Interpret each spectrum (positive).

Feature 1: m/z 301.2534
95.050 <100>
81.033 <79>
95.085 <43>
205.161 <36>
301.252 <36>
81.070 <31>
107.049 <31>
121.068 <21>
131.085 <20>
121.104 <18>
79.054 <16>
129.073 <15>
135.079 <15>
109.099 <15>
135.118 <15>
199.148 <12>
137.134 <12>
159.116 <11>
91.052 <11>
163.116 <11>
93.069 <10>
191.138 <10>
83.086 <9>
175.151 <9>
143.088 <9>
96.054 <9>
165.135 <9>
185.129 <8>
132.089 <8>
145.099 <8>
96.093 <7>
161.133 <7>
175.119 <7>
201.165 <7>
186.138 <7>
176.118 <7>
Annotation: Composition C21H33O+; not identified further. Estimated probability 0.98. Eluted at 379 s.
Peak assignments: 301.252 C21H33O+ (precursor) | 201.165 C15H21+ | 199.148 C15H19+ | 161.133 C12H17+ | 159.116 C12H15+ | 135.118 C10H15+ | 131.085 C10H11+ | 107.049 C7H7O+ | 95.085 C7H11+ | 95.050 C6H7O+ | 93.069 C7H9+ | 83.086 C6H11+ | 81.070 C6H9+ | 81.033 C5H5O+ | 79.054 C6H7+
Candidates for C21H32O [M+H]+, with the chance of each: 0.19 2-[(1E,8Z,11Z)-heptadeca-1,8,11-trienyl]furan, CCCCCC=CCC=CCCCCCC=Cc1ccco1 | 0.81 none of these

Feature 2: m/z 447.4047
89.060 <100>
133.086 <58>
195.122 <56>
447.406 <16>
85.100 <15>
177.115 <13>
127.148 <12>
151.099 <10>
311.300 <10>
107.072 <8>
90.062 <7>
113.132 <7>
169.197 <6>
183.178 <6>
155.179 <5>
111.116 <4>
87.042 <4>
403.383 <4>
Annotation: Ion C26H55O5+, likely [M+H]+ of C26H54O5; structure open. Estimated probability 0.93. Eluted at 484 s.
Peak assignments: 447.406 C26H55O5+ (precursor) | 195.122 C8H19O5+ | 155.179 C11H23+ | 127.148 C9H19+ | 113.132 C8H17+ | 111.116 C8H15+ | 85.100 C6H13+
Candidates for C26H54O5 [M+H]+, with the chance of each: 0.49 2-[2-[2-(2-octadecoxyethoxy)ethoxy]ethoxy]ethanol, CCCCCCCCCCCCCCCCCCOCCOCCOCCOCCO | 0.51 none of these

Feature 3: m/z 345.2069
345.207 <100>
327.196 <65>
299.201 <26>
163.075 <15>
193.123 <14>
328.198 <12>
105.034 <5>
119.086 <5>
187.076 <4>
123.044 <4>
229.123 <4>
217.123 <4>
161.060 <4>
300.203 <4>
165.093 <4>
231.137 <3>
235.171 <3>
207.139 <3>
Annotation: Level 3: C21H28O4 | [M+H]+ | 11-Nor-9-carboxy-.DELTA.9-THC or isomer | CCCCCc1cc(O)c2c(c1)OC(C)(C)C1CCC(C(=O)O)=CC21. Belongs to Organoheterocyclic compounds / Benzopyrans. Eluted at 299 s.
Peak assignments: 345.207 C21H29O4+ (precursor) | 327.196 C21H27O3+ | 299.201 C20H27O2+ | 229.123 C15H17O2+ | 217.123 C14H17O2+ | 193.123 C12H17O2+ | 187.076 C12H11O2+ | 123.044 C7H7O2+ | 119.086 C9H11+

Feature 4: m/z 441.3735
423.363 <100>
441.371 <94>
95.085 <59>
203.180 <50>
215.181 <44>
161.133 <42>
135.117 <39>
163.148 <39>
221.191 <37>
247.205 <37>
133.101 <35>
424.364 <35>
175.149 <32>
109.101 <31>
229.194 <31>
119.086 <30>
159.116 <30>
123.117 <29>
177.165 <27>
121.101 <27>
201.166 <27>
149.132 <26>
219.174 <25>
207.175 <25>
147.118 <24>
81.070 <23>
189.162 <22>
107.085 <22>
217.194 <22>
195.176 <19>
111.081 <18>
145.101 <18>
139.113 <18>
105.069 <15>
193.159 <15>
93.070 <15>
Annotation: Composition C30H49O2+; not identified further. Class: Prenol lipids. Estimated probability 1.00. Eluted at 342 s.
Peak assignments: 441.371 C30H49O2+ (precursor) | 423.363 C30H47O+ | 247.205 C17H27O+ | 221.191 C15H25O+ | 219.174 C15H23O+ | 217.194 C16H25+ | 215.181 C16H23+ | 207.175 C14H23O+ | 203.180 C15H23+ | 193.159 C13H21O+ | 177.165 C13H21+ | 175.149 C13H19+ | 163.148 C12H19+ | 161.133 C12H17+ | 159.116 C12H15+ | 149.132 C11H17+ | 147.118 C11H15+ | 145.101 C11H13+ | 135.117 C10H15+ | 133.101 C10H13+ | 123.117 C9H15+ | 121.101 C9H13+ | 119.086 C9H11+ | 111.081 C7H11O+ | 109.101 C8H13+ | 107.085 C8H11+ | 95.085 C7H11+ | 93.070 C7H9+ | 81.070 C6H9+

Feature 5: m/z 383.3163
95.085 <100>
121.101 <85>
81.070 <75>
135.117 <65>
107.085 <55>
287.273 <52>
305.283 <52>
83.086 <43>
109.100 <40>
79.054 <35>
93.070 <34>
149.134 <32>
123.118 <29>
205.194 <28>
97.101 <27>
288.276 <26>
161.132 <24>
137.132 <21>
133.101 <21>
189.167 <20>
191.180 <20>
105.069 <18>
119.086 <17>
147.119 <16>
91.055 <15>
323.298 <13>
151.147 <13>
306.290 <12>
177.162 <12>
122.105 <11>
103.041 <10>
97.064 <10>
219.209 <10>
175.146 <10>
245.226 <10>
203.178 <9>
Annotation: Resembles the [M+H]+ spectrum of Avocadene 2-acetate (C=CCCCCCCCCCCCC(O)CC(CO)OC(C)=O, m/z 329.2686); the precursor differs by +C4H6. (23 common, 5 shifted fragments) That gives C23H42O4 ([M+H]+). Treat the relationship as a lead only. Eluted at 389 s.
Peak assignments: 305.283 C21H37O+ | 287.273 C21H35+ | 191.180 C14H23+ | 161.132 C12H17+ | 151.147 C11H19+ | 137.132 C10H17+ | 135.117 C10H15+ | 133.101 C10H13+ | 123.118 C9H15+ | 121.101 C9H13+ | 107.085 C8H11+ | 97.101 C7H13+ | 95.085 C7H11+ | 93.070 C7H9+ | 91.055 C7H7+ | 83.086 C6H11+ | 81.070 C6H9+ | 79.054 C6H7+

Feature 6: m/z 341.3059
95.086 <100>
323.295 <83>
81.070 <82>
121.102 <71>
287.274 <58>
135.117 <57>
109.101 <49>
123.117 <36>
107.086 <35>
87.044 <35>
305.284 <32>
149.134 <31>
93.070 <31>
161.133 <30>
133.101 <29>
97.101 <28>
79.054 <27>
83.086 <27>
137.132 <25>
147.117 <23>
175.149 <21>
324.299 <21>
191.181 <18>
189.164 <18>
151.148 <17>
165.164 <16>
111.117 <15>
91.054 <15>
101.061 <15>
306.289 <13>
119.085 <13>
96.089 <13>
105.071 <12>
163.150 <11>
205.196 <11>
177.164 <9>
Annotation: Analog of MG 18:2; mass difference -13.9793, +H2 -O. (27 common, 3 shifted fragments) Likely C21H40O3, observed as [M+H]+. Treat the relationship as a lead only. Eluted at 346 s.
Peak assignments: 323.295 C21H39O2+ | 177.164 C13H21+ | 175.149 C13H19+ | 165.164 C12H21+ | 161.133 C12H17+ | 151.148 C11H19+ | 149.134 C11H17+ | 147.117 C11H15+ | 137.132 C10H17+ | 135.117 C10H15+ | 133.101 C10H13+ | 123.117 C9H15+ | 121.102 C9H13+ | 119.085 C9H11+ | 111.117 C8H15+ | 109.101 C8H13+ | 107.086 C8H11+ | 105.071 C8H9+ | 97.101 C7H13+ | 95.086 C7H11+ | 93.070 C7H9+ | 91.054 C7H7+ | 83.086 C6H11+ | 81.070 C6H9+ | 79.054 C6H7+

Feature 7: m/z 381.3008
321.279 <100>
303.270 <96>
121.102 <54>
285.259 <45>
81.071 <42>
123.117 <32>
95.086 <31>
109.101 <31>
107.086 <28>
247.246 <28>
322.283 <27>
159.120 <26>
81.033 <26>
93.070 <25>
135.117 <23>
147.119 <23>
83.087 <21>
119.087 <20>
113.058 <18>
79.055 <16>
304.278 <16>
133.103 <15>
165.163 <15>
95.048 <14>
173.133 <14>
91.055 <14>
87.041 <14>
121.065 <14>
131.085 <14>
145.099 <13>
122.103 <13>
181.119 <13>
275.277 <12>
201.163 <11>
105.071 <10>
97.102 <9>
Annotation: Best ion formula, uncertain: C23H41O4+. Estimated probability 0.59. Eluted at 397 s.
Peak assignments: 321.279 C21H37O2+ | 303.270 C21H35O+ | 285.259 C21H33+ | 173.133 C13H17+ | 135.117 C10H15+ | 131.085 C10H11+ | 123.117 C9H15+ | 121.102 C9H13+ | 121.065 C8H9O+ | 109.101 C8H13+ | 107.086 C8H11+ | 105.071 C8H9+ | 97.102 C7H13+ | 95.086 C7H11+ | 93.070 C7H9+ | 91.055 C7H7+ | 81.071 C6H9+ | 81.033 C5H5O+ | 79.055 C6H7+

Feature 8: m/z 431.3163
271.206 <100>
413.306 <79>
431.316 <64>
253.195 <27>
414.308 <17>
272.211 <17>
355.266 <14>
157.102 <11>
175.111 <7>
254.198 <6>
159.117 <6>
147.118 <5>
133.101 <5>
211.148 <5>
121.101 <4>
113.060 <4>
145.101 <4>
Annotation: Ion C27H43O4+, likely [M+H]+ of C27H42O4; structure open. Estimated probability 0.98. Eluted at 304 s.
Peak assignments: 413.306 C27H41O3+ | 271.206 C19H27O+ | 253.195 C19H25+ | 211.148 C16H19+ | 175.111 C12H15O+ | 159.117 C12H15+ | 157.102 C12H13+ | 145.101 C11H13+ | 133.101 C10H13+ | 121.101 C9H13+ | 113.060 C6H9O2+

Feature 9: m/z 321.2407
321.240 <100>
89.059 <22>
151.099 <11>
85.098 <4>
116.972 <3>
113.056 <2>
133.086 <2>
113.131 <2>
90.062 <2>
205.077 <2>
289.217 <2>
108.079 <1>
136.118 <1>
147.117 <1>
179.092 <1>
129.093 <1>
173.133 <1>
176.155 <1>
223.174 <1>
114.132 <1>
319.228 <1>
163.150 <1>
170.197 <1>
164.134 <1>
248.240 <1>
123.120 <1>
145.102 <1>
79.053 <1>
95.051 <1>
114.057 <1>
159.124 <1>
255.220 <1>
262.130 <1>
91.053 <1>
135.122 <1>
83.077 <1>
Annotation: Composition C18H34NaO3+; not identified further. This ion alone may not settle the call. Estimated probability 0.91. Eluted at 343 s.
Peak assignments: 321.240 C18H34NaO3+ (precursor) | 173.133 C13H17+ | 147.117 C11H15+ | 145.102 C11H13+

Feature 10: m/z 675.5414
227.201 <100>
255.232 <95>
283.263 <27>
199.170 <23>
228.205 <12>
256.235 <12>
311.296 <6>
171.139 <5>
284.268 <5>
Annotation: Composition C38H75O9+; not identified further. This ion alone may not settle the call. Estimated probability 0.90. Eluted at 549 s.
Peak assignments: 311.296 C20H39O2+ | 283.263 C18H35O2+ | 255.232 C16H31O2+ | 227.201 C14H27O2+ | 199.170 C12H23O2+ | 171.139 C10H19O2+

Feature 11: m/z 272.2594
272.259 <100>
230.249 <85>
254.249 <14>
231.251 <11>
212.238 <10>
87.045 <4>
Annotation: Composition C16H34NO2+; not identified further. May be an in-source fragment. Estimated probability 1.00. Eluted at 303 s.
Peak assignments: 272.259 C16H34NO2+ (precursor) | 254.249 C16H32NO+ | 230.249 C14H32NO+ | 212.238 C14H30N+ | 87.045 C4H7O2+

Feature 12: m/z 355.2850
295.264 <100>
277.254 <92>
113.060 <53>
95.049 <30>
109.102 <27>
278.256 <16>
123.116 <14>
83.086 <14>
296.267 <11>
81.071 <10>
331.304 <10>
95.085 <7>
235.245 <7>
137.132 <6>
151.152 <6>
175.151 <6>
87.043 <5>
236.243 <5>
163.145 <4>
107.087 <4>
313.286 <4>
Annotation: Ion C21H39O4+, likely [M+H]+ of C21H38O4; structure open. Estimated probability 0.94. Eluted at 402 s.
Peak assignments: 295.264 C19H35O2+ | 277.254 C19H33O+ | 137.132 C10H17+ | 123.116 C9H15+ | 113.060 C6H9O2+ | 109.102 C8H13+ | 95.085 C7H11+ | 95.049 C6H7O+ | 83.086 C6H11+ | 81.071 C6H9+
Candidates for C21H38O4 [M+H]+, with the chance of each: 0.27 Persenone B, CCCCCCCCCCCCCC=CC(=O)CC(O)COC(C)=O | 0.03 C=CCCCCCCCC(O)C1CC(OC(C)=O)C(CCCCC)O1 | 0.70 none of these

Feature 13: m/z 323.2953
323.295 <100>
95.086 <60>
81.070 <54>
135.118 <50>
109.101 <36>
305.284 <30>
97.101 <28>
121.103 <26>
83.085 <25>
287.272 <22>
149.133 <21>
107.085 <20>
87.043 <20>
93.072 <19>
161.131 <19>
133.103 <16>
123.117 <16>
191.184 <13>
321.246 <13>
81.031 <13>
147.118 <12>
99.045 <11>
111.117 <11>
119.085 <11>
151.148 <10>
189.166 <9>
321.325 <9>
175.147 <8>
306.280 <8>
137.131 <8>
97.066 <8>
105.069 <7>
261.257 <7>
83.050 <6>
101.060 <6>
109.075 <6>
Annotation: Composition C21H39O2+; not identified further. Estimated probability 1.00. Eluted at 346 s.
Peak assignments: 323.295 C21H39O2+ (precursor) | 305.284 C21H37O+ | 287.272 C21H35+ | 261.257 C19H33+ | 151.148 C11H19+ | 149.133 C11H17+ | 135.118 C10H15+ | 123.117 C9H15+ | 119.085 C9H11+ | 111.117 C8H15+ | 109.101 C8H13+ | 105.069 C8H9+ | 101.060 C5H9O2+ | 97.101 C7H13+ | 97.066 C6H9O+ | 95.086 C7H11+ | 83.085 C6H11+ | 83.050 C5H7O+ | 81.070 C6H9+

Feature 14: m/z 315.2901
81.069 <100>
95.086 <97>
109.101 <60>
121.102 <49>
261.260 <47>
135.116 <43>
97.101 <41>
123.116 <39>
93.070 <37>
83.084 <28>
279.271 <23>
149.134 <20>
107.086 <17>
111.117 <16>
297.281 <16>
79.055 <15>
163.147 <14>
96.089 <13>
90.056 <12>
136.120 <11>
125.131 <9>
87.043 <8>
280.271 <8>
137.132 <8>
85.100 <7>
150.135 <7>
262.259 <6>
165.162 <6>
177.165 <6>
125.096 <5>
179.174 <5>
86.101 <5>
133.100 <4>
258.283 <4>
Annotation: Composition C19H39O3+; not identified further. This ion alone may not settle the call. Estimated probability 0.97. Eluted at 338 s.
Peak assignments: 135.116 C10H15+ | 125.096 C8H13O+ | 121.102 C9H13+ | 111.117 C8H15+ | 109.101 C8H13+ | 107.086 C8H11+ | 97.101 C7H13+ | 95.086 C7H11+ | 93.070 C7H9+ | 87.043 C4H7O2+ | 81.069 C6H9+ | 79.055 C6H7+

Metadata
Source: Homo sapiens
MS platform: maXis
Preparation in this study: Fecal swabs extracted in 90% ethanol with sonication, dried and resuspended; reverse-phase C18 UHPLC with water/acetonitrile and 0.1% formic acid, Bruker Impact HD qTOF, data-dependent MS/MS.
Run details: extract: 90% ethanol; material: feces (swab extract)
Study: AMG 500 09202016
Keywords: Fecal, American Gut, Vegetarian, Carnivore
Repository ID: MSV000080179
